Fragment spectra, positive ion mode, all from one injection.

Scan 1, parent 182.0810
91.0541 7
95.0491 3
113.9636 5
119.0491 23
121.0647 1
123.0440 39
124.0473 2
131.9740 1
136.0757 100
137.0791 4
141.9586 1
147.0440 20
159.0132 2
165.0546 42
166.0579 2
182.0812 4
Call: Fragment formulas: 165.0546 C9H9O3+, 147.0440 C9H7O2+, 136.0757 C8H10NO+, 123.0440 C7H7O2+, 119.0491 C8H7O+, 91.0541 C7H7+. Tyrosine, C9H11NO3, [M+H]+, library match (level 2). SMILES c1cc(O)ccc1CC(N)C(=O)O. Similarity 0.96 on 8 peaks. Eluted at 22 s.

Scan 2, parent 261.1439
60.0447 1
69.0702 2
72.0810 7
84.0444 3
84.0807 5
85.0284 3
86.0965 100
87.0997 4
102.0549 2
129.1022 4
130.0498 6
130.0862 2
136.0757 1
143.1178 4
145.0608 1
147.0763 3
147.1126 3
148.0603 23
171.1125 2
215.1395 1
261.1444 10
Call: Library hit: Leu-Glu; C11H20N2O5; [M+H]+; CC(C)CC(N)C(=O)NC(CCC(=O)O)C(=O)O. Regioisomers cannot be ruled out by MS2. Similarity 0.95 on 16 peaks. Eluted at 24 s.

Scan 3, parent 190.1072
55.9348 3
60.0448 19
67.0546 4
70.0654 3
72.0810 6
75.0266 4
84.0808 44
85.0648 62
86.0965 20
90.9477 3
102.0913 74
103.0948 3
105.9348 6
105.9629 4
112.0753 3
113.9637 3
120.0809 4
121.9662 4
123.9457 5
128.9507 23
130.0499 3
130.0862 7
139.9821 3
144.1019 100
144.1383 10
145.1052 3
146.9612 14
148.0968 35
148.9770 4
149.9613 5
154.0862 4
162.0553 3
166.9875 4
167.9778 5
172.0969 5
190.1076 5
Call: Composition C8H16NO4+; not identified further. Likely class: Carboxylic acids and derivatives. Eluted at 27 s.

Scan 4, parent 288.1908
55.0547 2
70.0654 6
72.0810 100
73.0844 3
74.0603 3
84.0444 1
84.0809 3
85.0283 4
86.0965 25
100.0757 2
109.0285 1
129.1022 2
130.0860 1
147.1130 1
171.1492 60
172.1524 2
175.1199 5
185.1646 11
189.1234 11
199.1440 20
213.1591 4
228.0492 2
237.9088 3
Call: Fragment formulas: 199.1440 C10H19N2O2+, 189.1234 C8H17N2O3+, 185.1646 C10H21N2O+, 171.1492 C9H19N2O+, 86.0965 C5H12N+, 72.0810 C4H10N+. C13H26N3O4+; most likely C13H25N3O4 as [M+H]+. No structure assigned. Eluted at 30 s.
Chance of each structure for C13H25N3O4 [M+H]+: Val-Val-Ala, CC(NC(=O)C(NC(=O)C(N)C(C)C)C(C)C)C(=O)O, p=0.27; Val-Ala-Val, CC(NC(=O)C(N)C(C)C)C(=O)NC(C(=O)O)C(C)C, p=0.07; not listed, p=0.66

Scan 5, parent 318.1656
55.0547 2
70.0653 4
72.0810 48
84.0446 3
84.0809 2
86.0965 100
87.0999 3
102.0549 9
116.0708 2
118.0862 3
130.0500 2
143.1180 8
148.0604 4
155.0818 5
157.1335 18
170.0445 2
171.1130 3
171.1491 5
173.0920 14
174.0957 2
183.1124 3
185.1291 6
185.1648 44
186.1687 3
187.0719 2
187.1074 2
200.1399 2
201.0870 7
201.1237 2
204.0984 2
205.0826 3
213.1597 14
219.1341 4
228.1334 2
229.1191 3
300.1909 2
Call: C13H24N3O6+; most likely C13H23N3O6 as [M+H]+. No structure assigned. Likely class: Polypeptides. Eluted at 30 s.

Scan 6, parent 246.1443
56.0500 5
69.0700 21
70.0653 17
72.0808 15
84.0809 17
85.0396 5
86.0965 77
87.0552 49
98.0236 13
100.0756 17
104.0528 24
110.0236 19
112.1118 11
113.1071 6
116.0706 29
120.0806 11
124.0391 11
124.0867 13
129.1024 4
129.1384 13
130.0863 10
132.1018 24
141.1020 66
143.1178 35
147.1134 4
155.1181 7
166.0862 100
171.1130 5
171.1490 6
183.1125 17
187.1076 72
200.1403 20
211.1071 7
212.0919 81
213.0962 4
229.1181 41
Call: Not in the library, but it fragments like aspartylleucine (CC(C)CC(NC(=O)C(N)CC(=O)O)C(=O)O) offset by -0.9840 = +HN -O. Likely C10H19N3O4, observed as [M+H]+. The scaffold is a hypothesis. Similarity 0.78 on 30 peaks. Eluted at 32 s.

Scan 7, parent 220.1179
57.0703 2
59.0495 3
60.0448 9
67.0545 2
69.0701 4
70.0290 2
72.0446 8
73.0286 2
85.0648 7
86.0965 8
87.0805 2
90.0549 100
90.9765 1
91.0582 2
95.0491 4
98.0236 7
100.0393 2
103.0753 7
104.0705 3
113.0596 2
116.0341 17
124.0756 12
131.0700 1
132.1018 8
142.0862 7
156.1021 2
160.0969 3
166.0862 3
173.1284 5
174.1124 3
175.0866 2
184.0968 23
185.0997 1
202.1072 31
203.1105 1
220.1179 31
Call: Putatively pantothenic acid (C9H17NO5, [M+H]+): CC(C)(CO)C(O)C(=O)NCCC(=O)O. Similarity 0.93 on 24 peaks. Eluted at 33 s.

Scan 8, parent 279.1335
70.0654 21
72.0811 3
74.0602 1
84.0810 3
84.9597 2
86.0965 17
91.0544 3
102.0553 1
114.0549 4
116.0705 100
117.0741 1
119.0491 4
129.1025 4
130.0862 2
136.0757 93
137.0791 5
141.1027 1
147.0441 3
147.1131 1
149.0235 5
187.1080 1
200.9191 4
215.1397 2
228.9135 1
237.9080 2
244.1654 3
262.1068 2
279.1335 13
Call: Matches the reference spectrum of tyrosyl-proline. Formula C14H18N2O4, ion [M+H]+, structure NC(Cc1ccc(O)cc1)C(=O)N1CCCC1C(=O)O. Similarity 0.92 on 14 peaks. Eluted at 36 s.

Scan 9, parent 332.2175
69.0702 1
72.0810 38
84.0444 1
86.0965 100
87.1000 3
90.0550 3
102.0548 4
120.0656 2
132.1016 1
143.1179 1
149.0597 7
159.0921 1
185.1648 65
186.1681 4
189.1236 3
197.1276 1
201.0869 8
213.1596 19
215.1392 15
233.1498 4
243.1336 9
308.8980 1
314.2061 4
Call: Fragments: 213.1596 C11H21N2O2+, 185.1648 C10H21N2O+, 86.0965 C5H12N+, 72.0810 C4H10N+. C15H30N3O5+; most likely C15H29N3O5 as [M+H]+. No structure assigned. Eluted at 37 s.
Chance of each structure for C15H29N3O5 [M+H]+: Leu-Val-Thr, CC(C)CC(N)C(=O)NC(C(=O)NC(C(=O)O)C(C)O)C(C)C, p=0.09; Val-Leu-Thr, CC(C)CC(NC(=O)C(N)C(C)C)C(=O)NC(C(=O)O)C(C)O, p=0.05; Ile-Val-Thr, CCC(C)C(N)C(=O)NC(C(=O)NC(C(=O)O)C(C)O)C(C)C, p=0.04; not listed, p=0.82

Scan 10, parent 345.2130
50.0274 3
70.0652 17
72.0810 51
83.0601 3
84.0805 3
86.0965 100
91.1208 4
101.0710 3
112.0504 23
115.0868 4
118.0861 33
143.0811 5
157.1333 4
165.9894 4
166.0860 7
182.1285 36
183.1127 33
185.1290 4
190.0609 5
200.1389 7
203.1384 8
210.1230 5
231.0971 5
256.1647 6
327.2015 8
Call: C15H29N4O5+; most likely C15H28N4O5 as [M+H]+. No structure assigned. Eluted at 42 s.
Chance of each structure for C15H28N4O5 [M+H]+: Gln-Val-Val, CC(C)C(NC(=O)C(NC(=O)C(N)CCC(N)=O)C(C)C)C(=O)O, p=0.39; not listed, p=0.61

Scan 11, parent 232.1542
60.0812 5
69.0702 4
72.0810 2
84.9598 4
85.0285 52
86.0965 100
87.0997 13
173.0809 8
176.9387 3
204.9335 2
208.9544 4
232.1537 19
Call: Peaks explained: 173.0809 C8H13O4+, 86.0965 C5H12N+, 85.0285 C4H5O2+. CAR 4:0, C11H21NO4, [M+H]+; acylcarnitine by its class-specific fragments. Eluted at 42 s.

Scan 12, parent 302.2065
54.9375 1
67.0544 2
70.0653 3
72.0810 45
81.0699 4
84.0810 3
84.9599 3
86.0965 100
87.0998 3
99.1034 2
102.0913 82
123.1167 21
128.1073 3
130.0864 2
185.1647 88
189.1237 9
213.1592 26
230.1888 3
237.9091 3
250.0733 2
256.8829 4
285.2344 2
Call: C14H28N3O4+; most likely C14H27N3O4 as [M+H]+. No structure assigned. Likely class: Polypeptides. Eluted at 43 s.

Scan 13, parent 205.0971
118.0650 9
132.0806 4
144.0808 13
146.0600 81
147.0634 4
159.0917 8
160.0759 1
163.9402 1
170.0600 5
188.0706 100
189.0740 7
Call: Tryptophan, C11H12N2O2, [M+H]+, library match (level 2). SMILES NC(Cc1c[nH]c2ccccc12)C(=O)O The isomer O=C(O)CNCc1c[nH]c2ccccc12 fits about as well. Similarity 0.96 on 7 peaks. Eluted at 52 s.

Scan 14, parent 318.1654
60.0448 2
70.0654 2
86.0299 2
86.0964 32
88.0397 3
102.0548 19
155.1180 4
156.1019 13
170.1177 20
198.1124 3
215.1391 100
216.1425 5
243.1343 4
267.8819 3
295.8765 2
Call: Peaks explained: 215.1391 C10H19N2O3+, 86.0964 C5H12N+. C13H24N3O6+; most likely C13H23N3O6 as [M+H]+. No structure assigned. Eluted at 59 s.

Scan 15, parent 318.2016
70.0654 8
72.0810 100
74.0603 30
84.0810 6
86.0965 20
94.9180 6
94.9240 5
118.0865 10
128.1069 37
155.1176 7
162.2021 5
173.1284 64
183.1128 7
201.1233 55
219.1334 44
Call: Assigned ions: 201.1233 C9H17N2O3+, 173.1284 C8H17N2O2+, 72.0810 C4H10N+. C14H28N3O5+; most likely C14H27N3O5 as [M+H]+. No structure assigned. Eluted at 71 s.
Chance of each structure for C14H27N3O5 [M+H]+: Val-Thr-Val, CC(C)C(N)C(=O)NC(C(=O)NC(C(=O)O)C(C)C)C(C)O, p=0.49; not listed, p=0.51

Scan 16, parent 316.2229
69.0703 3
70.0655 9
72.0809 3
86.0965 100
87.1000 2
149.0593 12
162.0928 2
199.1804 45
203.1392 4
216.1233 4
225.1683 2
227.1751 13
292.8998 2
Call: Fragments: 227.1751 C12H23N2O2+, 203.1392 C9H19N2O3+, 199.1804 C11H23N2O+, 149.0593 C9H9O2+, 86.0965 C5H12N+, 70.0655 C4H8N+. C15H30N3O4+; most likely C15H29N3O4 as [M+H]+. No structure assigned. Eluted at 76 s.
Chance of each structure for C15H29N3O4 [M+H]+: Ile-Ile-Ala, CCC(C)C(N)C(=O)NC(C(=O)NC(C)C(=O)O)C(C)CC, p=0.09; Leu-Leu-Ala, CC(C)CC(N)C(=O)NC(CC(C)C)C(=O)NC(C)C(=O)O, p=0.06; Ile-Leu-Ala, CCC(C)C(N)C(=O)NC(CC(C)C)C(=O)NC(C)C(=O)O, p=0.06; Leu-Ile-Ala, CCC(C)C(NC(=O)C(N)CC(C)C)C(=O)NC(C)C(=O)O, p=0.05; not listed, p=0.74

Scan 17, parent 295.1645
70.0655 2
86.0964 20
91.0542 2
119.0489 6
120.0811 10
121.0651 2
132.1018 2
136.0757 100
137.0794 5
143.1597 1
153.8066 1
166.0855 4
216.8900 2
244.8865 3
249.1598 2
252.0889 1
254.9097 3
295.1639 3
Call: Level 2: H-Tyr-Leu-OH | C15H22N2O4 | [M+H]+ | CC(C)CC(NC(=O)C(N)Cc1ccc(O)cc1)C(=O)O The spectrum does not separate it from H-Tyr-Ile-OH (CCC(C)C(NC(=O)C(N)Cc1ccc(O)cc1)C(=O)O). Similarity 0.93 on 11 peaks. Eluted at 80 s.

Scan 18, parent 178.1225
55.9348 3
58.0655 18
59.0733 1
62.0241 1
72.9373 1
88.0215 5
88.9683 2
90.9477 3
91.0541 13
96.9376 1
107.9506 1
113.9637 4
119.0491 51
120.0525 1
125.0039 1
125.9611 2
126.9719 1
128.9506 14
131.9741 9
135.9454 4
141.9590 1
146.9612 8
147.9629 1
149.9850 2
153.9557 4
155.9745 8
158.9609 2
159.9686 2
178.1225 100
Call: Composition C11H16NO+; not identified further. Eluted at 116 s.
Chance of each structure for C11H16NO [M]+: (2-formylphenyl)methyl-trimethylazanium, C[N+](C)(C)Cc1ccccc1C=O, p=0.28; trimethyl(phenacyl)azanium, C[N+](C)(C)CC(=O)c1ccccc1, p=0.17; (3-formylphenyl)methyl-trimethylazanium, C[N+](C)(C)Cc1cccc(C=O)c1, p=0.11; (4-formylphenyl)methyl-trimethylazanium, C[N+](C)(C)Cc1ccc(C=O)cc1, p=0.07; not listed, p=0.37

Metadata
Organism or sample type: Mus musculus
Acquired on: Q Exactive
Preparation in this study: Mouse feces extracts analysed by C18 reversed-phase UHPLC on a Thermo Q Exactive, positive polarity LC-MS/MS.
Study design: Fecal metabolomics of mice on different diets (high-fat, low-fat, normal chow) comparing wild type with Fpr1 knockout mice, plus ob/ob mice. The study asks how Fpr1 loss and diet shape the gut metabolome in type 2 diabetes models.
Medium: high-fat diet
Material: feces
Study: SEED - Fpr1
Tags: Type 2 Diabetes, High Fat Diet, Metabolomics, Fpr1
